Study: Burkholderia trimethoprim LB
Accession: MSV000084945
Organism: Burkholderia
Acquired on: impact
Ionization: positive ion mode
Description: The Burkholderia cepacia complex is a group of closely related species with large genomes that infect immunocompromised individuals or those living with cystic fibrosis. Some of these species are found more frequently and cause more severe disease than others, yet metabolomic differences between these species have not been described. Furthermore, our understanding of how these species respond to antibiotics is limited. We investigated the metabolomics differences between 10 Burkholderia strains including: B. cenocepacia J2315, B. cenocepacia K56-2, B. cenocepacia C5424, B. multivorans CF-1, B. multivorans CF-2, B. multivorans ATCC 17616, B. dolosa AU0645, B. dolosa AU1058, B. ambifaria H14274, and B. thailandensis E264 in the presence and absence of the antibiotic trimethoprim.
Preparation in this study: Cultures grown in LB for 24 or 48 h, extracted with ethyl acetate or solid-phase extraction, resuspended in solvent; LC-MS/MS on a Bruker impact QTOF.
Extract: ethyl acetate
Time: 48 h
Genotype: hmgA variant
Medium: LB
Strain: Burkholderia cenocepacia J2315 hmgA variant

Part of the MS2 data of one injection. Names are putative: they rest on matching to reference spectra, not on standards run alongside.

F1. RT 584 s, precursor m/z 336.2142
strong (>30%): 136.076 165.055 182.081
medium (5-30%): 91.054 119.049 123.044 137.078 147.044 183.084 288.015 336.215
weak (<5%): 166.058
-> Neutral formula C19H29NO4 ([M+H]+); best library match C10:0 N-Acyl Tyrosine, SMILES CCCCCCCCCC(=O)NC(Cc1ccc(O)cc1)C(=O)O. No standard was run, so an isomer is possible.
Assigned peaks: 91.054: C7H7+ benzyl/tropylium; 119.049: C8H7O+; 123.044: C7H7O2+; 136.076: C8H10NO+ tyrosine immonium; 147.044: C9H7O2+ loss of C10H23NO2; 165.055: C9H9O3+ (piece *C(Cc1ccc(O)cc1)C(=O)O); 182.081: C9H12NO3+ (piece *NC(Cc1ccc(O)cc1)C(=O)O); 336.215: C19H30NO4+ precursor

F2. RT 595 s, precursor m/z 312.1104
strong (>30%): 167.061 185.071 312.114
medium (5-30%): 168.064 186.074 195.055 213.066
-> C20H14N3O+; most likely C20H13N3O as [M+H]+. No structure assigned. Estimated probability 0.99.
Assigned peaks: 167.061: C11H7N2+ loss of C9H7NO; 185.071: C11H9N2O+ loss of C9H5N; 195.055: C12H7N2O+ loss of C8H7N; 312.114: C20H14N3O+ precursor
Possible structures for C20H13N3O [M+H]+ (probability): (1H-Indol-3-yl)(9H-pyrido[3,4-b]indol-1-yl)methanone, O=C(c1c[nH]c2ccccc12)c1nccc2c1[nH]c1ccccc12 50%; Marinoquinoline F, O=C(c1c[nH]c2ccccc12)c1nc2ccccc2c2cc[nH]c12 12%; not listed 38%

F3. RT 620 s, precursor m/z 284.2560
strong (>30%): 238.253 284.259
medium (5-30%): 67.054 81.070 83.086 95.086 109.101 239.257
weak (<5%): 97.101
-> C17H34NO2+; most likely C17H33NO2 as [M+H]+. No structure assigned. Estimated probability 0.96.
Assigned peaks: 67.054: C5H7+; 81.070: C6H9+; 83.086: C6H11+; 95.086: C7H11+ loss of C10H23NO2; 97.101: C7H13+ loss of C10H21NO2; 109.101: C8H13+ loss of C9H21NO2; 238.253: C16H32N+ loss of CH2O2; 284.259: C17H34NO2+ precursor
Possible structures for C17H33NO2 [M+H]+ (probability): CCCCCCCCCCCC1CCCC(C(=O)O)N1 (in silico) 9%; CCCCCCC=CCCCCCCCC(N)C(=O)O (in silico) 8%; 5-dodecylpyrrolidine-2-carboxylic acid, CCCCCCCCCCCCC1CCC(C(=O)O)N1 8%; not listed 75%

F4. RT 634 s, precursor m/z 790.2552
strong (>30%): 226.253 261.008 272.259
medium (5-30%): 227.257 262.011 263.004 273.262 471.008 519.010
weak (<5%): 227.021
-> Unknown.

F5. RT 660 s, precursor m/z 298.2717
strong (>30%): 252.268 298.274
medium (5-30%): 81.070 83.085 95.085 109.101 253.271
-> Composition C18H36NO2+; not identified further. Estimated probability 1.00.
Assigned peaks: 81.070: C6H9+; 83.085: C6H11+; 95.085: C7H11+; 109.101: C8H13+ loss of C10H23NO2; 252.268: C17H34N+ loss of CH2O2; 298.274: C18H36NO2+ precursor

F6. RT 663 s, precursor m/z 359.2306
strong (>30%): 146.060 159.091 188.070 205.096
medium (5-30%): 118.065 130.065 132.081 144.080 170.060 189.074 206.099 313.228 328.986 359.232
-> C10:0 N-Acyl Tryptophan, C21H30N2O3, [M+H]+, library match (level 2). SMILES c1ccc2[nH]cc(CC(NC(=O)CCCCCCCCC)C(=O)O)c2c1.
Assigned peaks: 118.065: C8H8N+ (piece *c1c[nH]c2ccccc12); 130.065: C9H8N+ indolylmethyl (quinolinium); 132.081: C9H10N+ (piece *Cc1c[nH]c2ccccc12); 144.080: C10H10N+; 146.060: C9H8NO+; 159.091: C10H11N2+ tryptophan immonium; 170.060: C11H8NO+ loss of C10H23NO2; 188.070: C11H10NO2+ (piece *C(Cc1c[nH]c2ccccc12)C(=O)O); 205.096: C11H13N2O2+ (piece *NC(Cc1c[nH]c2ccccc12)C(=O)O); 313.228: C20H29N2O+ loss of CH2O2; 359.232: C21H31N2O3+ precursor

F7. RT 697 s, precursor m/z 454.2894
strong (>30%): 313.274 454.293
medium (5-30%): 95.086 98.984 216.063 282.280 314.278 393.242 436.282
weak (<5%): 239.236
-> Level 3: LPE 16:0 | C21H44NO7P | [M+H]+. Branching and the place of the chain on the backbone are not determined.
Assigned peaks: 95.086: C7H11+; 98.984: H4O4P+; 216.063: C5H15NO6P+; 239.236: C16H31O+; 282.280: C18H36NO+ loss of C3H9O6P; 313.274: C19H37O3+ loss of C2H8NO4P; 436.282: C21H43NO6P+ loss of H2O; 454.293: C21H45NO7P+ precursor

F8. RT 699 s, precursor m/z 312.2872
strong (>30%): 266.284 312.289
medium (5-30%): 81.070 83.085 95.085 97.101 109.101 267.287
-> Composition C19H38NO2+; not identified further. Estimated probability 1.00.
Assigned peaks: 81.070: C6H9+; 83.085: C6H11+; 95.085: C7H11+; 97.101: C7H13+; 109.101: C8H13+; 266.284: C18H36N+ loss of CH2O2; 312.289: C19H38NO2+ precursor

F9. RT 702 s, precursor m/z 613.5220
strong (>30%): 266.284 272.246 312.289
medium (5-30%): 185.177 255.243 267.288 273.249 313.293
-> No annotation.

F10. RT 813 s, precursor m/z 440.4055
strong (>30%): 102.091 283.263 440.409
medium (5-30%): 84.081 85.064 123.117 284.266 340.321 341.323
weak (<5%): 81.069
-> C27H54NO3+; most likely C27H53NO3 as [M+H]+. No structure assigned. Estimated probability 0.95.
Assigned peaks: 81.069: C6H9+; 84.081: C5H10N+; 85.064: C5H9O+; 102.091: C5H12NO+; 123.117: C9H15+; 283.263: C18H35O2+ loss of C9H19NO; 340.321: C21H42NO2+ loss of C6H12O; 440.409: C27H54NO3+ precursor
Possible structures for C27H53NO3 [M+H]+ (probability): CCCCCCCCCCCCCCCC(=O)OCCN1C(C)(C)CC(O)CC1(C)C (in silico) 20%; not listed 80%

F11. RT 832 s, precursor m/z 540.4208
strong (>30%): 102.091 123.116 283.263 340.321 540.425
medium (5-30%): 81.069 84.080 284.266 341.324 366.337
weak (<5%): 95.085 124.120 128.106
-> C31H58NO6+; most likely C31H57NO6 as [M+H]+. No structure assigned. Estimated probability 0.95.
Assigned peaks: 81.069: C6H9+; 84.080: C5H10N+; 95.085: C7H11+; 102.091: C5H12NO+; 123.116: C9H15+; 128.106: C7H14NO+; 283.263: C18H35O2+; 340.321: C21H42NO2+; 366.337: C23H44NO2+ loss of C8H14O4; 540.425: C31H58NO6+ precursor
Possible structures for C31H57NO6 [M+H]+ (probability): CCCCCCCCCCCCCCCC(=O)OCCN1C(C)(C)CC(OC(=O)CCC(=O)O)CC1(C)C (in silico) 23%; not listed 77%

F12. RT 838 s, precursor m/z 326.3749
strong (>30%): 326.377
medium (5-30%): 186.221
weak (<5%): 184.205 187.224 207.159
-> Didecyl-dimethylammonium, CCCCCCCCCC[N+](C)(C)CCCCCCCCCC or a close isomer (C22H48N, [M]+). Estimated probability 0.95.
Assigned peaks: 184.205: C12H26N+ loss of C10H22; 186.221: C12H28N+ loss of C10H20; 326.377: C22H48N+ precursor
Possible structures for C22H48N [M]+ (probability): Didecyl-dimethylammonium, CCCCCCCCCC[N+](C)(C)CCCCCCCCCC 48%; not listed 52%

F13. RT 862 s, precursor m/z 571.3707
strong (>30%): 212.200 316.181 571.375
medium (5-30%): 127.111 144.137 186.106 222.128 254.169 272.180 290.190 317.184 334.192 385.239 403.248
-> Unassigned.

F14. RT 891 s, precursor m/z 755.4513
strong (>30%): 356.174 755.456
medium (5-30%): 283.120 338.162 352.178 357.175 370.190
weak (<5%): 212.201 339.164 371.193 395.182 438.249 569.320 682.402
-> Unassigned.

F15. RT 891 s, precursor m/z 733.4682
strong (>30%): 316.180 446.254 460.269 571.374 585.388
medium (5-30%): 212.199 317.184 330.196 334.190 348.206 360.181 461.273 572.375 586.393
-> No confident match or formula.

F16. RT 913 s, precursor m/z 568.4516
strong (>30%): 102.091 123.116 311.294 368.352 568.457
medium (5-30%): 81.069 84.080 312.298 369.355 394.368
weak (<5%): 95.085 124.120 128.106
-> C33H62NO6+; most likely C33H61NO6 as [M+H]+. No structure assigned. Estimated probability 0.96.
Assigned peaks: 81.069: C6H9+; 84.080: C5H10N+; 95.085: C7H11+; 102.091: C5H12NO+; 123.116: C9H15+; 128.106: C7H14NO+; 311.294: C20H39O2+; 368.352: C23H46NO2+; 394.368: C25H48NO2+ loss of C8H14O4; 568.457: C33H62NO6+ precursor
Possible structures for C33H61NO6 [M+H]+ (probability): CCCCCCCCCCCCCCCCCC(=O)OCCN1C(C)(C)CC(OC(=O)CCC(=O)O)CC1(C)C (in silico) 22%; not listed 78%

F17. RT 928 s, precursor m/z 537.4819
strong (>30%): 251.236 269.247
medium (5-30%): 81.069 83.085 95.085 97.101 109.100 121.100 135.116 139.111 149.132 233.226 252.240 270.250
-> Composition C34H65O4+; not identified further. Estimated probability 1.00.
Assigned peaks: 81.069: C6H9+; 83.085: C6H11+; 95.085: C7H11+; 97.101: C7H13+; 109.100: C8H13+; 121.100: C9H13+; 135.116: C10H15+; 139.111: C9H15O+; 149.132: C11H17+; 233.226: C17H29+; 251.236: C17H31O+; 269.247: C17H33O2+

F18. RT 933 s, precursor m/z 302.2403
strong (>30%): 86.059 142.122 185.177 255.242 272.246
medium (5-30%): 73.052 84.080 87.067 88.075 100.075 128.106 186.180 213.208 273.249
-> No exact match. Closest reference: Fragin, CCCCCCCC(=O)NCC(C(C)C)[N+]([O-])=NO ([M+H]+ 274.2125), shifted by +28.0313 (+C2H4). Formula C15H31N3O3, [M+H]+. Most simply C2H4 more (chain two carbons longer, or two methyls), position undetermined.
Assigned peaks: 84.080: C5H10N+; 86.059: C4H8NO+; 88.075: C4H10NO+; 100.075: C5H10NO+; 128.106: C7H14NO+ loss of C8H18N2O2; 142.122: C8H16NO+ loss of C7H16N2O2

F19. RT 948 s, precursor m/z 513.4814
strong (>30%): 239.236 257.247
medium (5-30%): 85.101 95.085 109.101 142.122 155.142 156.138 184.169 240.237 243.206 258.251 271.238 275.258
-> Composition C32H65O4+; not identified further. Estimated probability 0.99.
Assigned peaks: 85.101: C6H13+; 95.085: C7H11+; 109.101: C8H13+; 155.142: C10H19O+; 239.236: C16H31O+; 257.247: C16H33O2+; 275.258: C16H35O3+

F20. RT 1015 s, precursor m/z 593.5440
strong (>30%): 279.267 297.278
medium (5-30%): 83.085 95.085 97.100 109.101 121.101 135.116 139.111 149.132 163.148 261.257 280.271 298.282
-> Composition C38H73O4+; not identified further. Estimated probability 0.98.
Assigned peaks: 83.085: C6H11+; 95.085: C7H11+; 97.100: C7H13+; 109.101: C8H13+; 121.101: C9H13+; 135.116: C10H15+; 139.111: C9H15O+; 149.132: C11H17+; 163.148: C12H19+; 261.257: C19H33+; 279.267: C19H35O+; 297.278: C19H37O2+

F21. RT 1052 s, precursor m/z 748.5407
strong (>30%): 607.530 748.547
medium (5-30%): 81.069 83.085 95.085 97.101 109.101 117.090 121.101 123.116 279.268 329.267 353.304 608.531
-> C40H79NO9P+; most likely C40H78NO9P as [M+H]+. No structure assigned. Class: Glycerophospholipids. Estimated probability 0.93.
Assigned peaks: 81.069: C6H9+; 83.085: C6H11+; 95.085: C7H11+; 97.101: C7H13+; 109.101: C8H13+; 121.101: C9H13+; 123.116: C9H15+; 279.268: C19H35O+; 329.267: C19H37O4+; 353.304: C22H41O3+; 607.530: C38H71O5+ loss of C2H8NO4P; 748.547: C40H79NO9P+ precursor

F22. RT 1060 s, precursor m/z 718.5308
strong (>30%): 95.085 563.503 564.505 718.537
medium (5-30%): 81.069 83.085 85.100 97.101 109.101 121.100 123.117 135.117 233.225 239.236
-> Composition C39H77NO8P+; not identified further. Estimated probability 0.99.
Assigned peaks: 81.069: C6H9+; 83.085: C6H11+; 85.100: C6H13+; 95.085: C7H11+; 97.101: C7H13+; 109.101: C8H13+; 121.100: C9H13+; 123.117: C9H15+; 135.117: C10H15+; 233.225: C17H29+; 239.236: C16H31O+; 563.503: C36H67O4+ loss of C3H10NO4P; 718.537: C39H77NO8P+ precursor

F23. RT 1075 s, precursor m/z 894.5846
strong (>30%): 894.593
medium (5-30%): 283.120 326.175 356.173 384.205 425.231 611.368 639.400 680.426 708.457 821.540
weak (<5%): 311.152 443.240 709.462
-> No annotation.

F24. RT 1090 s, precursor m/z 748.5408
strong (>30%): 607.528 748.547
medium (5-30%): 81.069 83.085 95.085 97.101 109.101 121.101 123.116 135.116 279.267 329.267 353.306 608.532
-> Composition C40H79NO9P+; not identified further. Estimated probability 0.93.
Assigned peaks: 81.069: C6H9+; 83.085: C6H11+; 95.085: C7H11+; 97.101: C7H13+; 109.101: C8H13+; 121.101: C9H13+; 123.116: C9H15+; 135.116: C10H15+; 279.267: C19H35O+; 329.267: C19H37O4+; 353.306: C22H41O3+; 607.528: C38H71O5+ loss of C2H8NO4P; 748.547: C40H79NO9P+ precursor

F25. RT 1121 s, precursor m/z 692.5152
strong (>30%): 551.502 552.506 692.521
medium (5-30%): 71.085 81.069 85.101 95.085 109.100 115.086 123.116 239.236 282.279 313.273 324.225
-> Level 3: PE 32:0 | C37H74NO8P | [M+H]+.
Assigned peaks: 71.085: C5H11+; 81.069: C6H9+; 85.101: C6H13+; 95.085: C7H11+; 109.100: C8H13+; 123.116: C9H15+; 239.236: C16H31O+; 282.279: C18H36NO+; 313.273: C19H37O3+; 551.502: C35H67O4+ loss of C2H8NO4P; 692.521: C37H75NO8P+ precursor

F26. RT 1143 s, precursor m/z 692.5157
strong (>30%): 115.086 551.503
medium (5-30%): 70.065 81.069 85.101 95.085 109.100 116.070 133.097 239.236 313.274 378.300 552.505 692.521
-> phosphatidylethanolamine; PE 32:0; C37H74NO8P; [M+H]+.
Assigned peaks: 70.065: C4H8N+; 81.069: C6H9+; 85.101: C6H13+; 95.085: C7H11+; 109.100: C8H13+; 116.070: C5H10NO2+; 239.236: C16H31O+; 313.274: C19H37O3+; 378.300: C23H40NO3+; 551.503: C35H67O4+ loss of C2H8NO4P; 692.521: C37H75NO8P+ precursor

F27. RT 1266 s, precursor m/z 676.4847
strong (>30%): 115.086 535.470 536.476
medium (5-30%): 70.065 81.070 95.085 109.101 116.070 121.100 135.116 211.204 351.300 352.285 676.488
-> phosphatidylethanolamine; PE 31:1; C36H70NO8P; [M+H]+. Sum composition; the individual chains are not resolved.
Assigned peaks: 70.065: C4H8N+; 81.070: C6H9+; 95.085: C7H11+; 109.101: C8H13+; 116.070: C5H10NO2+; 121.100: C9H13+; 211.204: C14H27O+; 351.300: C19H44O3P+; 352.285: C21H38NO3+; 535.470: C34H63O4+ loss of C2H8NO4P; 676.488: C36H71NO8P+ precursor

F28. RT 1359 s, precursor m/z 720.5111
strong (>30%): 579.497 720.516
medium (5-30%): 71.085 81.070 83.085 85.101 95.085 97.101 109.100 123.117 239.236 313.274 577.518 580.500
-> Level 3: related to PE 32:0, with +CO (+27.9949 Da). Formula C38H74NO9P, [M+H]+. The link is tentative.
Assigned peaks: 71.085: C5H11+; 81.070: C6H9+; 83.085: C6H11+; 85.101: C6H13+; 95.085: C7H11+; 97.101: C7H13+; 109.100: C8H13+; 123.117: C9H15+; 239.236: C16H31O+; 313.274: C19H37O3+; 579.497: C36H67O5+ loss of C2H8NO4P; 720.516: C38H75NO9P+ precursor
